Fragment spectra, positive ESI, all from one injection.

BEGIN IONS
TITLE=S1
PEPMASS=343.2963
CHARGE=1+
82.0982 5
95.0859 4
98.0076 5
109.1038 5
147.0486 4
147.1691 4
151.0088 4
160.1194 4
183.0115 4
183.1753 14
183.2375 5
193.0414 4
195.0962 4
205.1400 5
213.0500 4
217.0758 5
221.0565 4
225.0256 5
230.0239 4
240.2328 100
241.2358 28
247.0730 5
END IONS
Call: Composition C19H39N2O3+; not identified further. Likely class: Carboxylic acids and derivatives. Elutes at 5.5 min.
Assigned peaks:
  95.0859 = C7H11+
  183.1753 = C12H23O+ (C7H16N2O2 lost)
  240.2328 = C15H30NO+ (C4H9NO2 lost)

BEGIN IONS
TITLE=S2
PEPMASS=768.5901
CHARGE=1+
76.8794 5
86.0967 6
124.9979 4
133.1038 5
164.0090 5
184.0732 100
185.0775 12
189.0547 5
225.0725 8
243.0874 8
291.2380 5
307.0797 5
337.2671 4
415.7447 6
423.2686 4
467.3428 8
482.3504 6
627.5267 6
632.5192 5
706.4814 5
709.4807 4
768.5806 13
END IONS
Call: [M+H]+ of PC O-36:4, C44H82NO7P (rule-based lipid annotation). Sum composition; the individual chains are not resolved. Elutes at 11.7 min.
Assigned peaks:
  86.0967 = C5H12N+
  189.0547 = C11H9O3+
  632.5192 = C39H71NO3P+ (C5H12O4 lost)
  768.5806 = C44H83NO7P+ (precursor)

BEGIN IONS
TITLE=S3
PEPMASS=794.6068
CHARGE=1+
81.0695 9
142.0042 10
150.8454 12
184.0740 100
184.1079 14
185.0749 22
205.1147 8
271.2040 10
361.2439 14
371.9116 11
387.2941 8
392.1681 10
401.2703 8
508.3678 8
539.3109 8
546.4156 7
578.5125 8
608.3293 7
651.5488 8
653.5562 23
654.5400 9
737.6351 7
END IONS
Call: Level 3: PC O-38:5 | C46H84NO7P | [M+H]+. Elutes at 12.1 min.
Assigned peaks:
  81.0695 = C6H9+
  271.2040 = C19H27O+
  539.3109 = C29H48O7P+
  578.5125 = C36H68NO4+
  651.5488 = C40H76O4P+ (C6H9NO3 lost)
  654.5400 = C35H77NO7P+ (C11H8 lost)

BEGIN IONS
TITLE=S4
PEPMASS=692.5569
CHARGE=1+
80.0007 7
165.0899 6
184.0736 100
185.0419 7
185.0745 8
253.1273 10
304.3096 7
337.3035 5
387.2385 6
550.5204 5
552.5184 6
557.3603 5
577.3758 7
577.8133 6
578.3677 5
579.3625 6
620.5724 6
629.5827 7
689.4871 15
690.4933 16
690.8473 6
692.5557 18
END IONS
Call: Lipid: PC O-30:0 (C38H78NO7P, [M+H]+). Sum composition; the individual chains are not resolved. Elutes at 12.8 min.
Assigned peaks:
  165.0899 = C10H13O2+
  550.5204 = C35H68NO3+ (C3H11O4P lost)
  620.5724 = C36H79NO4P+ (C2O3 lost)
  692.5557 = C38H79NO7P+ (precursor)

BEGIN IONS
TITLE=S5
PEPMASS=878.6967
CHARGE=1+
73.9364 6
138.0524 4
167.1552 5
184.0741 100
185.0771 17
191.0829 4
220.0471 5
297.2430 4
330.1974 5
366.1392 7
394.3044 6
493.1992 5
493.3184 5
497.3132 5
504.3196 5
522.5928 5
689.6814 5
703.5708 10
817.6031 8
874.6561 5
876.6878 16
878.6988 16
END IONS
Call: [M+H]+ of PC O-44:5, C52H96NO7P (rule-based lipid annotation). Elutes at 8.9 min.
Assigned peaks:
  191.0829 = C8H16O3P+
  297.2430 = C18H33O3+
  689.6814 = C46H89O3+ (C6H8NO4P lost)
  878.6988 = C52H97NO7P+ (precursor)

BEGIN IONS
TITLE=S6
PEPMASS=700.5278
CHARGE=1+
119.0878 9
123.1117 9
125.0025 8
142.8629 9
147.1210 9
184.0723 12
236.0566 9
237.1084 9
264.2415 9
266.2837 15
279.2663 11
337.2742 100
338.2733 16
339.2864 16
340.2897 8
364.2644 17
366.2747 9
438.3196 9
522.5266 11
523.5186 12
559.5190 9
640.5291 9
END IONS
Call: Composition C39H75NO7P+; not identified further. Likely class: Glycerophospholipids. Elutes at 11.6 min.
Assigned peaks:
  266.2837 = C18H36N+
  279.2663 = C19H35O+
  337.2742 = C21H37O3+
  364.2644 = C25H34NO+
  366.2747 = C18H41NO4P+
  522.5266 = C34H68NO2+ (C5H7O5P lost)
  559.5190 = C34H72O3P+ (C5H3NO4 lost)

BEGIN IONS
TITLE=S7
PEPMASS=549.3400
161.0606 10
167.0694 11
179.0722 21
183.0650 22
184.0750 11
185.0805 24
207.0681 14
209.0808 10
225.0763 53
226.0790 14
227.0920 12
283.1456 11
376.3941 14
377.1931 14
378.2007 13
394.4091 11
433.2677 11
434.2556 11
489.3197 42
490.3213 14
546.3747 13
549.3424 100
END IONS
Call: No annotation. Elutes at 9.5 min.

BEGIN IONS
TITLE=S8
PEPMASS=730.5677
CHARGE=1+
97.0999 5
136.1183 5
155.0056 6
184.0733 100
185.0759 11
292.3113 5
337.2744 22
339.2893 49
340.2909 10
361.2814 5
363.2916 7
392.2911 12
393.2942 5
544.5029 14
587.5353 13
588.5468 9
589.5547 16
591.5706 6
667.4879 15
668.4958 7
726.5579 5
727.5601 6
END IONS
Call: Composition C41H81NO7P+; not identified further. Likely class: Glycerophospholipids. Elutes at 8.6 min.
Assigned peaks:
  337.2744 = C21H37O3+
  339.2893 = C21H39O3+
  392.2911 = C20H43NO4P+
  587.5353 = C39H71O3+ (C2H10NO4P lost)
  588.5468 = C35H75NO3P+ (C6H6O4 lost)
  589.5547 = C39H73O3+ (C2H8NO4P lost)
  591.5706 = C39H75O3+ (C2H6NO4P lost)

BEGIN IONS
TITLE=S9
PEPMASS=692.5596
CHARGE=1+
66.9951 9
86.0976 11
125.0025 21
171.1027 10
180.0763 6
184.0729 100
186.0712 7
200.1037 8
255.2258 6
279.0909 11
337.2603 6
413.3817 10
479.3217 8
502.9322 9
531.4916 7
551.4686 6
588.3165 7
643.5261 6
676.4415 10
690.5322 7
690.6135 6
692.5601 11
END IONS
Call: [M+H]+ of PC O-30:0, C38H78NO7P (rule-based lipid annotation). Elutes at 12.3 min.
Assigned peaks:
  200.1037 = C6H19NO4P+
  531.4916 = C32H68O3P+ (C6H11NO4 lost)
  692.5601 = C38H79NO7P+ (precursor)

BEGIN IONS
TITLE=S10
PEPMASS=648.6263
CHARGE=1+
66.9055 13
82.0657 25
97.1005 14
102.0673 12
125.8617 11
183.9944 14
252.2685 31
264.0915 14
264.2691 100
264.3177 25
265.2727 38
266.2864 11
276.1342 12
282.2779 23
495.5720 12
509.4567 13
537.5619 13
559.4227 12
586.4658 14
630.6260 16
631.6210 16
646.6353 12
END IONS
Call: Lipid: Cer 18:1;O2/24:1 (C42H81NO3, [M+H]+). Elutes at 12.2 min.
Assigned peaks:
  82.0657 = C5H8N+
  97.1005 = C7H13+
  252.2685 = C17H34N+
  264.2691 = C18H34N+
  282.2779 = C18H36NO+
  537.5619 = C36H73O2+ (C6H9NO lost)

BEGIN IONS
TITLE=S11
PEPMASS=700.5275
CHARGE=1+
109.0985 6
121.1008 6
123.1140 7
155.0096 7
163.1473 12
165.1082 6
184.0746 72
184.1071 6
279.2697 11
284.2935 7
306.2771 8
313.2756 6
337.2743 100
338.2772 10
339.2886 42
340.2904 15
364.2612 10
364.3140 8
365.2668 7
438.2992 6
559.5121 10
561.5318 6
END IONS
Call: Composition C39H75NO7P+; not identified further. Likely class: Glycerophospholipids. Elutes at 13.2 min.
Assigned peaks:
  121.1008 = C9H13+
  155.0096 = C3H8O5P+
  163.1473 = C12H19+
  279.2697 = C19H35O+
  284.2935 = C18H38NO+
  306.2771 = C20H36NO+
  337.2743 = C21H37O3+
  339.2886 = C21H39O3+
  365.2668 = C22H37O4+
  438.2992 = C21H45NO6P+

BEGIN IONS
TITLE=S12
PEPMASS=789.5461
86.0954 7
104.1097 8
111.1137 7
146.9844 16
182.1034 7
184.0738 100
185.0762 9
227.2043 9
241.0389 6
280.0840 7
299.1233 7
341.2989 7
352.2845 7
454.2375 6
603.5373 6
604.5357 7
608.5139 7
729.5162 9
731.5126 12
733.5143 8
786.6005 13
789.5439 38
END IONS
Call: Unknown. Elutes at 13.0 min.

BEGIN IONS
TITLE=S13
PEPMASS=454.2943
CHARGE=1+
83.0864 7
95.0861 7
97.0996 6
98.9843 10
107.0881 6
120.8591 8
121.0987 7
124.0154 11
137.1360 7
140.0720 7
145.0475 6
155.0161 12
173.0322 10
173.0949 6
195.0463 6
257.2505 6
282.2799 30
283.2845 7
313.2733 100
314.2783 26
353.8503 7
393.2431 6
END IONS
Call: Level 3: LPE 16:0 | C21H44NO7P | [M+H]+. Elutes at 6.8 min.
Assigned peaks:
  83.0864 = C6H11+
  95.0861 = C7H11+
  98.9843 = H4O4P+
  124.0154 = C2H7NO3P+
  173.0949 = C12H13O+
  282.2799 = C18H36NO+ (C3H9O6P lost)
  313.2733 = C19H37O3+ (C2H8NO4P lost)

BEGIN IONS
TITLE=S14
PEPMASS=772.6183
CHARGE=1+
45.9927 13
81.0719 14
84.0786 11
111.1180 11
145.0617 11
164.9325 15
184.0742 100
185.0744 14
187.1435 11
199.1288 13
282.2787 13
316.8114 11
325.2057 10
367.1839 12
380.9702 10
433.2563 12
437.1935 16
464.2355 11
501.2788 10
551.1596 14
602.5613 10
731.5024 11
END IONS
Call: ether phosphatidylcholine; PC O-36:2; C44H86NO7P; [M+H]+. Sum composition; the individual chains are not resolved. Elutes at 6.5 min.
Assigned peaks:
  282.2787 = C18H36NO+

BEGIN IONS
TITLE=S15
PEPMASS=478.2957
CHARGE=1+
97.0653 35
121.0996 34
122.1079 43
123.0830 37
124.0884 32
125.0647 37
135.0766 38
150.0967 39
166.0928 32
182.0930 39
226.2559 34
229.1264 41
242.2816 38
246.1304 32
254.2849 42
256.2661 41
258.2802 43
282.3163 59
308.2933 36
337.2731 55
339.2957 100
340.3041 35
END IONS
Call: LPE 18:2, C23H44NO7P, [M+H]+; lysophosphatidylethanolamine by its class-specific fragments. Elutes at 13.1 min.
Assigned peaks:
  97.0653 = C6H9O+
  182.0930 = C6H17NO3P+
  254.2849 = C17H36N+
  258.2802 = C16H36NO+
  282.3163 = C19H40N+ (C4H5O7P lost)
  308.2933 = C20H38NO+ (C3H7O6P lost)
  337.2731 = C21H37O3+ (C2H8NO4P lost)

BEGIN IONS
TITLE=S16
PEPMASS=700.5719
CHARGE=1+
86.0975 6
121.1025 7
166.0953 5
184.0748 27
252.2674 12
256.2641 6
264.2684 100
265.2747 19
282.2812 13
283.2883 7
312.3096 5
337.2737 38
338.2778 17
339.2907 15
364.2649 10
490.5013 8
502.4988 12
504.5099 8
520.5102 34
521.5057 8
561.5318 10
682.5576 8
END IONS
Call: hexosylceramide; HexCer 18:1;O2/16:0; C40H77NO8; [M+H]+. Elutes at 11.1 min.
Assigned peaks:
  252.2674 = C17H34N+
  256.2641 = C16H34NO+
  264.2684 = C18H34N+
  337.2737 = C21H37O3+
  339.2907 = C21H39O3+
  364.2649 = C25H34NO+
  502.4988 = C34H64NO+ (C6H14O7 lost)
  504.5099 = C34H66NO+ (C6H12O7 lost)
  520.5102 = C34H66NO2+ (C6H12O6 lost)
  521.5057 = C38H65+ (C2H13NO8 lost)
  682.5576 = C40H76NO7+ (H2O lost)

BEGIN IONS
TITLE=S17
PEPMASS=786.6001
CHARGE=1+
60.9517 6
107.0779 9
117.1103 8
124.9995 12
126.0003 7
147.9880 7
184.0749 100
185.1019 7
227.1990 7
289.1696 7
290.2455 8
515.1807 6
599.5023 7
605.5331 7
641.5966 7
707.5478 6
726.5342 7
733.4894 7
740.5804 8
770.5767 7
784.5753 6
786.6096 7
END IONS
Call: Composition C44H85NO8P+; not identified further. Likely class: Glycerophospholipids. Elutes at 12.6 min.
Assigned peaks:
  124.9995 = C2H6O4P+
  227.1990 = C14H27O2+
  641.5966 = C40H82O3P+ (C4H3NO5 lost)

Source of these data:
Organism listed for the study: Pseudomonas aeruginosa group
Acquired on: maXis
Sample metadata: material: sputum (uncultured); health: cystic fibrosis
Title: WinCF pH Experiments
Repository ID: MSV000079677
